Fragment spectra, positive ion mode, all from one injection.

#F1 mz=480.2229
strong (>30%): 209.0808 [C11H13O4+]
medium (5-30%): 149.0597 [C9H9O2+] 153.0910 [C9H13O2+] 177.0546 [C10H9O3+] 181.0859 [C10H13O3+]
weak (<5%): 93.0341 [C6H5O+] 121.0647 125.0598 151.0754 163.0387 191.0699 195.0650 210.0884
What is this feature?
Ion C24H34NO9+, likely [M+NH4]+ of C24H30O9; structure open. Estimated probability 0.97. RT = 4.6 min

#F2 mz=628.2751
strong (>30%): 137.0597 [C8H9O2+]
medium (5-30%): 149.0598 [C9H9O2+] 153.0545 [C8H9O3+] 167.0701 [C9H11O3+] 175.0753 [C11H11O2+] 177.0545 [C10H9O3+] 181.0859 [C10H13O3+] 191.0702 [C11H11O3+] 192.0779 205.0859 [C12H13O3+] 209.0807 [C11H13O4+] 325.1071 [C19H17O5+] 357.1329 [C20H21O6+]
weak (<5%): 81.0341 [C5H5O+] 93.0339 121.0648 125.0597 151.0389 [C8H7O3+] 153.0908 161.0598 163.0752 179.0702 [C10H11O3+] 180.0779 187.0752 189.0909 199.0748 210.0883 217.0866 235.0963 299.1288 315.1232 327.1232 365.1386 517.1857 [C30H29O8+ (loss of C3H13NO3)] 549.2106
Annotation?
Ion C33H42NO11+, likely [M+NH4]+ of C33H38O11; structure open. Estimated probability 0.94. RT = 4.6 min

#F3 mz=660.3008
strong (>30%): 359.1487 [C20H23O6+]
medium (5-30%): 153.0546 [C8H9O3+] 209.0809 [C11H13O4+] 327.1226 [C19H19O5+] 371.1492 [C21H23O6+]
weak (<5%): 149.0599 167.0702 177.0546 181.0854 191.0699 195.0646 281.1167 299.1270 313.1065 313.1435 329.1383 331.1542 341.1373 345.1696 389.1598
Annotation?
Ion C34H46NO12+, likely [M+NH4]+ of C34H42O12; structure open. Estimated probability 0.98. RT = 4.6 min

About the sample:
Organism: Clivia miniata
Instrument: Orbitrap Fusion
Material: leaf
Setting: botanical garden, adult live plants
Dataset: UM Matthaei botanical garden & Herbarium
Tags: Plant peptides
